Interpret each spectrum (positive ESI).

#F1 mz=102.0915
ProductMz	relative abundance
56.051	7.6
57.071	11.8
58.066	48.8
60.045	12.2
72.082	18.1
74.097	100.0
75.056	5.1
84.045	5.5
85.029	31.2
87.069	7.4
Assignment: The ion is C5H12NO+. Confidence 0.93. Eluted at 6.2 min. CE 30.
Peak formulas, by exact mass: 56.051: C3H6N+ | 57.071: C4H9+ | 58.066: C3H8N+ | 60.045: C2H6NO+ | 72.082: C4H10N+ | 74.097: C4H12N+

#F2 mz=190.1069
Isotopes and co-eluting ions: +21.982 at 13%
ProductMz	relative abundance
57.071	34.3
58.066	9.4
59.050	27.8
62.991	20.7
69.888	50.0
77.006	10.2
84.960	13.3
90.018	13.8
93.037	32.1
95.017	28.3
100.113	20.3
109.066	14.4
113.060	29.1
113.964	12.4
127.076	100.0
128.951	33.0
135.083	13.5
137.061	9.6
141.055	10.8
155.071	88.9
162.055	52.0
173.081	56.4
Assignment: The ion is C8H16NO4+. Confidence 0.99. Eluted at 6.2 min. CE 30.
Peak formulas, by exact mass: 57.071: C4H9+ | 59.050: C3H7O+ | 109.066: C7H9O+ | 113.060: C6H9O2+ | 127.076: C7H11O2+ | 141.055: C7H9O3+ | 155.071: C8H11O3+ | 173.081: C8H13O4+

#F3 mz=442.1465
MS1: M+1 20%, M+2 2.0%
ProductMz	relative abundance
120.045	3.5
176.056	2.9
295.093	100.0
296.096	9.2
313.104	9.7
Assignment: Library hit: folic acid; C19H19N7O6; [M+H]+; Nc1nc(=O)c2nc(CNc3ccc(C(=O)NC(CCC(=O)O)C(=O)O)cc3)cnc2[nH]1. Stereochemistry is not determined. Eluted at 6.3 min. CE 30.
Peak formulas, by exact mass: 120.045: C7H6NO+ | 176.056: C6H10NO5+ from *C(=O)NC(CCC(=O)O)C(=O)O | 295.093: C13H15N2O6+

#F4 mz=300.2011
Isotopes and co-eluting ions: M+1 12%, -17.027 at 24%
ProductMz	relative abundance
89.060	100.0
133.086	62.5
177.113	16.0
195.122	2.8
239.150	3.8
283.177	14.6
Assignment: Best structure, with high confidence: Hexaethylene glycol, OCCOCCOCCOCCOCCOCCO (C12H26O7, [M+NH4]+). Confidence 0.94. Eluted at 6.4 min. CE 30.
Peak formulas, by exact mass: 89.060: C4H9O2+ from *CCOCCO | 133.086: C6H13O3+ from *CCOCCOCCO | 283.177: C12H27O7+
Structure candidates for C12H26O7 [M+NH4]+, most likely first: Hexaethylene glycol, OCCOCCOCCOCCOCCOCCO, p=0.94 | other, p=0.06

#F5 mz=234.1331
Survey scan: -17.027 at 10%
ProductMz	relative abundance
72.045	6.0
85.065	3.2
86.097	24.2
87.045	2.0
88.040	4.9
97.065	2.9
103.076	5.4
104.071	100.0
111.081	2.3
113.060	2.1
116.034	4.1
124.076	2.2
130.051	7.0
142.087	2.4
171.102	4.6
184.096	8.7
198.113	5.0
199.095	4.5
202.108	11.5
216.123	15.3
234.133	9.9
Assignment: The ion is C10H20NO5+. Confidence 1.00. Eluted at 6.4 min. CE 30.
Peak formulas, by exact mass: 72.045: C3H6NO+ | 86.097: C5H12N+ | 88.040: C3H6NO2+ | 103.076: C5H11O2+ | 104.071: C4H10NO2+ | 116.034: C4H6NO3+ | 130.051: C5H8NO3+ | 171.102: C9H15O3+ | 198.113: C10H16NO3+ | 202.108: C9H16NO4+ | 216.123: C10H18NO4+ | 234.133: C10H20NO5+ (precursor)

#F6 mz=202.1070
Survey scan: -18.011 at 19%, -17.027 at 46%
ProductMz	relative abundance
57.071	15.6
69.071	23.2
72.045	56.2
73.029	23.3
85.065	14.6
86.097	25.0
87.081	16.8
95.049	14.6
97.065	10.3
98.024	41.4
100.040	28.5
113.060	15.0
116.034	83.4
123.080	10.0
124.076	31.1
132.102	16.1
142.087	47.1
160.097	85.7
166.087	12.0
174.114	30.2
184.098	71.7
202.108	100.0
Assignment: The ion is C9H16NO4+. Confidence 1.00. Eluted at 6.4 min. CE 30.
Peak formulas, by exact mass: 57.071: C4H9+ | 69.071: C5H9+ | 72.045: C3H6NO+ | 73.029: C3H5O2+ | 85.065: C5H9O+ | 86.097: C5H12N+ | 87.081: C5H11O+ | 95.049: C6H7O+ | 97.065: C6H9O+ | 98.024: C4H4NO2+ | 100.040: C4H6NO2+ | 113.060: C6H9O2+ | 116.034: C4H6NO3+ | 123.080: C8H11O+ | 124.076: C7H10NO+ | 132.102: C6H14NO2+ | 142.087: C7H12NO2+ | 160.097: C7H14NO3+ | 166.087: C9H12NO2+ | 174.114: C8H16NO3+ | 184.098: C9H14NO3+ | 202.108: C9H16NO4+ (precursor)

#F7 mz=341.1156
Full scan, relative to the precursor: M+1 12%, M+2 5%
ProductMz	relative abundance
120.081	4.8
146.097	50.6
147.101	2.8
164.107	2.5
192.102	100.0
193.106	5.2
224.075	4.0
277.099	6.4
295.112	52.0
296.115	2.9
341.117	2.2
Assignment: Likely formula C15H20N2O5S ([M+H]+, ion C15H21N2O5S+). Confidence 1.00. Eluted at 6.5 min. CE 30.
Peak formulas, by exact mass: 120.081: C8H10N+ | 146.097: C10H12N+ | 192.102: C11H14NO2+ | 224.075: C11H14NO2S+ | 295.112: C14H19N2O3S+ | 341.117: C15H21N2O5S+ (precursor)
Structure candidates for C15H20N2O5S [M+H]+, most likely first: CC(NC(Cc1ccccc1)C(=O)O)C(=O)NC(CS)C(=O)O (in silico), p=0.15 | CC(NC(Cc1ccccc1)C(=O)NC(CS)C(=O)O)C(=O)O (in silico), p=0.04 | other, p=0.81

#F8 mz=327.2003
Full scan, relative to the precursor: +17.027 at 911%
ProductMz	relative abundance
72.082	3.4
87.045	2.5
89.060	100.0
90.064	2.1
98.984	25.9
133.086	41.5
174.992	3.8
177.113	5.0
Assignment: Best structure, with high confidence: heptaethylene glycol, OCCOCCOCCOCCOCCOCCOCCO (C14H30O8, [M+H]+). Confidence 0.96. Eluted at 6.9 min. CE 30.
Peak formulas, by exact mass: 89.060: C4H9O2+ from *CCOCCO | 133.086: C6H13O3+ from *CCOCCOCCO | 177.113: C8H17O4+ from *CCOCCOCCOCCO
Structure candidates for C14H30O8 [M+H]+, most likely first: heptaethylene glycol, OCCOCCOCCOCCOCCOCCOCCO, p=0.96 | other, p=0.04

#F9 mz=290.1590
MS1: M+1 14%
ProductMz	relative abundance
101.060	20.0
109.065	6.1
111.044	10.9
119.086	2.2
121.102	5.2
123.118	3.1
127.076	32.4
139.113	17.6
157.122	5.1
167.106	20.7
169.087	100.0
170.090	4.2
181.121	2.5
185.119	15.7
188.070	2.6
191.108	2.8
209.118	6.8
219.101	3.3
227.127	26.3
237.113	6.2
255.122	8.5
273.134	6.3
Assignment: Likely formula C13H20O6 ([M+NH4]+, ion C13H24NO6+). Confidence 0.92. Eluted at 6.9 min. CE 30.
Peak formulas, by exact mass: 101.060: C5H9O2+ | 109.065: C7H9O+ | 111.044: C6H7O2+ | 121.102: C9H13+ | 127.076: C7H11O2+ | 139.113: C9H15O+ | 157.122: C9H17O2+ | 167.106: C10H15O2+ | 169.087: C9H13O3+ | 185.119: C10H17O3+ | 209.118: C12H17O3+ | 237.113: C13H17O4+ | 273.134: C13H21O6+
Structure candidates for C13H20O6 [M+NH4]+, most likely first: 6,8-dioxotridecanedioic acid, O=C(O)CCCCC(=O)CC(=O)CCCCC(=O)O, p=0.05 | CCC1CC(=O)OC(C)CC(=O)OC(C)CC(=O)O1, p=0.03 | CC(C)(CC(=O)CC(=O)CC(C)(C)C(=O)O)C(=O)O (in silico), p=0.03 | other, p=0.89

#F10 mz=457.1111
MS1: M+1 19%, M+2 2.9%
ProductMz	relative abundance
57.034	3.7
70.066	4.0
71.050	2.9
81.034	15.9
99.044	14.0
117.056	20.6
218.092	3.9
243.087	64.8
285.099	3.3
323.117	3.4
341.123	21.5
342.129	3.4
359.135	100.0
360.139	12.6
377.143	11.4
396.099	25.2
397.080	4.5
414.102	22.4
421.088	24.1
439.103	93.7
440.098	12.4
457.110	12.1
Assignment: [M+H]+, C17H21N4O9P, c1(C)cc2c(cc1C)nc1c(O)nc(=O)nc-1n2CC(O)C(O)C(O)COP(=O)(O)O, flavin mononucleotide [level 2]. Eluted at 6.9 min. CE 30.
Peak formulas, by exact mass: 57.034: C3H5O+ | 70.066: C4H8N+ | 71.050: C4H7O+ | 81.034: C5H5O+ | 99.044: C5H7O2+ | 117.056: C5H9O3+ | 285.099: C14H13N4O3+ from *C(O)Cn1c2nc(=O)nc(O)c-2nc2cc(C)c(C)cc21 | 359.135: C17H19N4O5+ from *CC(O)C(O)C(O)Cn1c2nc(=O)nc(O)c-2nc2cc(C)c(C)cc21 | 439.103: C17H20N4O8P+ | 457.110: C17H22N4O9P+ (precursor)

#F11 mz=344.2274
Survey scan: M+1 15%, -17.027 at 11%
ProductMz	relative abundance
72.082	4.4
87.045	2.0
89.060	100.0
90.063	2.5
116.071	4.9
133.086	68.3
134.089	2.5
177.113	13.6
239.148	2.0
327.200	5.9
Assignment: Best structure, with high confidence: heptaethylene glycol, OCCOCCOCCOCCOCCOCCOCCO (C14H30O8, [M+NH4]+). Confidence 0.96. Eluted at 7.0 min. CE 30.
Peak formulas, by exact mass: 89.060: C4H9O2+ from *CCOCCO | 133.086: C6H13O3+ from *CCOCCOCCO | 177.113: C8H17O4+ from *CCOCCOCCOCCO
Structure candidates for C14H30O8 [M+NH4]+, most likely first: heptaethylene glycol, OCCOCCOCCOCCOCCOCCOCCO, p=0.96 | other, p=0.04

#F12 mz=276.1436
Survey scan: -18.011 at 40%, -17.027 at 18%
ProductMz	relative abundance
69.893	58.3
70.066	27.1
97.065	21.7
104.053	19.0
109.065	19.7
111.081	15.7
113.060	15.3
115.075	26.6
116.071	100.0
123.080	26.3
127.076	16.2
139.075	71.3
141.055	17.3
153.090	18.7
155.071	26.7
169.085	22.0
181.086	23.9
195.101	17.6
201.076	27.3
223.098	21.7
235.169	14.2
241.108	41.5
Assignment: The ion is C12H22NO6+. Confidence 0.99. Eluted at 7.2 min. CE 30.
Peak formulas, by exact mass: 97.065: C6H9O+ | 109.065: C7H9O+ | 111.081: C7H11O+ | 113.060: C6H9O2+ | 115.075: C6H11O2+ | 123.080: C8H11O+ | 127.076: C7H11O2+ | 139.075: C8H11O2+ | 141.055: C7H9O3+ | 155.071: C8H11O3+ | 181.086: C10H13O3+ | 195.101: C11H15O3+ | 201.076: C9H13O5+ | 223.098: C12H15O4+ | 241.108: C12H17O5+

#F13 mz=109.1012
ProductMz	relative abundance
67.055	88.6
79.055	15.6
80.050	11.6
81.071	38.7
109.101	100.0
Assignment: The ion is C8H13+. Confidence 1.00. Eluted at 7.2 min. CE 30.
Peak formulas, by exact mass: 67.055: C5H7+ | 79.055: C6H7+ | 81.071: C6H9+ | 109.101: C8H13+ (precursor)

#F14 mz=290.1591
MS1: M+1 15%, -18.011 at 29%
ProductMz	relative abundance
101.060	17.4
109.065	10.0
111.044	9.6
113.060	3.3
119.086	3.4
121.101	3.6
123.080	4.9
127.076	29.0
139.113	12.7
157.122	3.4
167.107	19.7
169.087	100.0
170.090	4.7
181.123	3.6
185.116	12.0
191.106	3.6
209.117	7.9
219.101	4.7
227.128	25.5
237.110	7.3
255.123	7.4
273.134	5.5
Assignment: Likely formula C13H20O6 ([M+NH4]+, ion C13H24NO6+). Confidence 0.92. Eluted at 7.2 min. CE 30.
Peak formulas, by exact mass: 101.060: C5H9O2+ | 109.065: C7H9O+ | 111.044: C6H7O2+ | 123.080: C8H11O+ | 127.076: C7H11O2+ | 139.113: C9H15O+ | 167.107: C10H15O2+ | 169.087: C9H13O3+ | 209.117: C12H17O3+ | 227.128: C12H19O4+ | 255.123: C13H19O5+ | 273.134: C13H21O6+
Structure candidates for C13H20O6 [M+NH4]+, most likely first: 6,8-dioxotridecanedioic acid, O=C(O)CCCCC(=O)CC(=O)CCCCC(=O)O, p=0.05 | CCC1CC(=O)OC(C)CC(=O)OC(C)CC(=O)O1, p=0.03 | CC(C)(CC(=O)CC(=O)CC(C)(C)C(=O)O)C(=O)O (in silico), p=0.03 | other, p=0.89

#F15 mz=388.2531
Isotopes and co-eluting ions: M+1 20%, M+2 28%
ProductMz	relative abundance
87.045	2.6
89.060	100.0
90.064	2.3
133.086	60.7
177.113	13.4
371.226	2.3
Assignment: Best structure, with high confidence: Octaethylene glycol, OCCOCCOCCOCCOCCOCCOCCOCCO (C16H34O9, [M+NH4]+). Class: Organooxygen compounds. Confidence 0.91. Eluted at 7.4 min. CE 30.
Peak formulas, by exact mass: 89.060: C4H9O2+ from *CCOCCO | 133.086: C6H13O3+ from *CCOCCOCCO | 177.113: C8H17O4+ from *CCOCCOCCOCCO
Structure candidates for C16H34O9 [M+NH4]+, most likely first: Octaethylene glycol, OCCOCCOCCOCCOCCOCCOCCOCCO, p=0.91 | other, p=0.09

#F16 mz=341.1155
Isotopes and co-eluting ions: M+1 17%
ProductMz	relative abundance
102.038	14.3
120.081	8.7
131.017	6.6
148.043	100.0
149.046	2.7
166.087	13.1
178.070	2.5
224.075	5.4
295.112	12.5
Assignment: Likely formula C15H20N2O5S ([M+H]+, ion C15H21N2O5S+). Confidence 1.00. Eluted at 7.7 min. CE 30.
Peak formulas, by exact mass: 102.038: C4H8NS+ | 120.081: C8H10N+ | 131.017: C5H7O2S+ | 148.043: C5H10NO2S+ | 166.087: C9H12NO2+ | 224.075: C11H14NO2S+ | 295.112: C14H19N2O3S+
Structure candidates for C15H20N2O5S [M+H]+, most likely first: CC(NC(CS)C(=O)O)C(=O)NC(Cc1ccccc1)C(=O)O (in silico), p=0.07 | CC(NC(CS)C(=O)NC(Cc1ccccc1)C(=O)O)C(=O)O (in silico), p=0.06 | other, p=0.87

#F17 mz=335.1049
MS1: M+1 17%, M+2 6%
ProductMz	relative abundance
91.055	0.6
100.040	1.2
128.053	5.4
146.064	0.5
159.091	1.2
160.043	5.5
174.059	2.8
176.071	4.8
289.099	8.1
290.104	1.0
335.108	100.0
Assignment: Putatively Penicillin G (C16H18N2O4S, [M+H]+): c1(CC(=O)NC2C(=O)N3C2SC(C)(C)C3C(=O)O)ccccc1. Eluted at 7.7 min. CE 30.
Peak formulas, by exact mass: 100.040: C4H6NO2+ | 128.053: C6H10NS+ | 146.064: C6H12NOS+ | 160.043: C6H10NO2S+ | 174.059: C7H12NO2S+ | 176.071: C10H10NO2+ | 335.108: C16H19N2O4S+ (precursor)

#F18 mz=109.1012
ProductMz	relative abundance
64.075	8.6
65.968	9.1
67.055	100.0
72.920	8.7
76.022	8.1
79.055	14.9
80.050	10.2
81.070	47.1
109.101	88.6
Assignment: The ion is C8H13+. Confidence 1.00. Eluted at 7.7 min. CE 30.
Peak formulas, by exact mass: 67.055: C5H7+ | 79.055: C6H7+ | 81.070: C6H9+ | 109.101: C8H13+ (precursor)

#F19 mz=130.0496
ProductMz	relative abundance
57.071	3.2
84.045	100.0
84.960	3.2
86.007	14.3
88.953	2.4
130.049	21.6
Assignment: The ion is C5H8NO3+. May be an in-source fragment. Confidence 0.99. Eluted at 7.8 min. CE 30.
Peak formulas, by exact mass: 84.045: C4H6NO+ | 130.049: C5H8NO3+ (precursor)

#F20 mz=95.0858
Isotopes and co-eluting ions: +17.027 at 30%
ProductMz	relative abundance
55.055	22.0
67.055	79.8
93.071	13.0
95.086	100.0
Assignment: The ion is C7H11+. Confidence 0.99. Eluted at 7.8 min. CE 30.
Peak formulas, by exact mass: 55.055: C4H7+ | 67.055: C5H7+ | 95.086: C7H11+ (precursor)

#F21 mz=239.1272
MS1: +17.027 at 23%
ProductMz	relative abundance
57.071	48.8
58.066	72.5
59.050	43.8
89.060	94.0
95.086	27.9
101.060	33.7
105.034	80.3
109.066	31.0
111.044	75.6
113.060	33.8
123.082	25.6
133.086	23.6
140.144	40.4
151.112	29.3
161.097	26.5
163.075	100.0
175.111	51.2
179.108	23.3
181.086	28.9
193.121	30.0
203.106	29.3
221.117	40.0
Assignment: Likely formula C13H18O4 ([M+H]+, ion C13H19O4+). Confidence 0.99. Eluted at 7.9 min. CE 30.
Peak formulas, by exact mass: 57.071: C4H9+ | 59.050: C3H7O+ | 89.060: C4H9O2+ | 95.086: C7H11+ | 101.060: C5H9O2+ | 105.034: C7H5O+ | 109.066: C7H9O+ | 111.044: C6H7O2+ | 113.060: C6H9O2+ | 123.082: C8H11O+ | 133.086: C6H13O3+ | 151.112: C10H15O+ | 161.097: C11H13O+ | 163.075: C10H11O2+ | 175.111: C12H15O+ | 181.086: C10H13O3+ | 203.106: C13H15O2+ | 221.117: C13H17O3+

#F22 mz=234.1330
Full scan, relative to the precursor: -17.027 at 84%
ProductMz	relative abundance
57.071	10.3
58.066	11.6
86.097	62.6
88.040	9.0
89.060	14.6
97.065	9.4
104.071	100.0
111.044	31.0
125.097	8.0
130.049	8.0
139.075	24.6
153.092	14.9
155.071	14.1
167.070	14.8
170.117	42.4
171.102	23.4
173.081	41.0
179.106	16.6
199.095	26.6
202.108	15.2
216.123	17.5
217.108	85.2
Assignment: The ion is C10H20NO5+. Confidence 1.00. Eluted at 8.0 min. CE 30.
Peak formulas, by exact mass: 57.071: C4H9+ | 89.060: C4H9O2+ | 97.065: C6H9O+ | 111.044: C6H7O2+ | 125.097: C8H13O+ | 139.075: C8H11O2+ | 153.092: C9H13O2+ | 155.071: C8H11O3+ | 167.070: C9H11O3+ | 171.102: C9H15O3+ | 173.081: C8H13O4+ | 202.108: C9H16NO4+ | 216.123: C10H18NO4+ | 217.108: C10H17O5+

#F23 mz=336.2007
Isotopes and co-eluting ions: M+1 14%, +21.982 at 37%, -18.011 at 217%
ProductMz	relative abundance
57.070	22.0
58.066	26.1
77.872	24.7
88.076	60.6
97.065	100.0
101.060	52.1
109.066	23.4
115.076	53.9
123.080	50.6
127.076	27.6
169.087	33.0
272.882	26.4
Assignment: The ion is C15H30NO7+. Confidence 0.97. Eluted at 8.1 min. CE 30.
Peak formulas, by exact mass: 57.070: C4H9+ | 97.065: C6H9O+ | 101.060: C5H9O2+ | 109.066: C7H9O+ | 115.076: C6H11O2+ | 123.080: C8H11O+ | 127.076: C7H11O2+ | 169.087: C9H13O3+

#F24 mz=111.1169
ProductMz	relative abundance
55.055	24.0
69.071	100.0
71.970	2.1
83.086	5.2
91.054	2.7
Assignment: The ion is C8H15+. Confidence 1.00. Eluted at 8.1 min. CE 30.
Peak formulas, by exact mass: 55.055: C4H7+ | 69.071: C5H9+ | 83.086: C6H11+

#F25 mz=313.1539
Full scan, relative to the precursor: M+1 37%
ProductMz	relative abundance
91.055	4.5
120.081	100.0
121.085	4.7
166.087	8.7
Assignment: Phe-Phe, NC(Cc1ccccc1)C(=O)NC(Cc1ccccc1)C(=O)O or a close isomer (C18H20N2O3, [M+H]+). Class: Carboxylic acids and derivatives. Confidence 0.95. Eluted at 8.3 min. CE 30.
Peak formulas, by exact mass: 91.055: C7H7+ | 120.081: C8H10N+ | 166.087: C9H12NO2+
Structure candidates for C18H20N2O3 [M+H]+, most likely first: Phe-Phe, NC(Cc1ccccc1)C(=O)NC(Cc1ccccc1)C(=O)O, p=0.95 | other, p=0.05

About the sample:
Species: Homo sapiens
Instrument: Agilent 6545 QTOF
Run details: genotype: control (empty vector); material: breast cancer cells; strain: MDA-MB-231; extract: 80% methanol; chromatography: Reversed phase; Agilent InfityLab Poroshell 120 SB-C18 (100 x 2.1mm, 2.7um)
Project: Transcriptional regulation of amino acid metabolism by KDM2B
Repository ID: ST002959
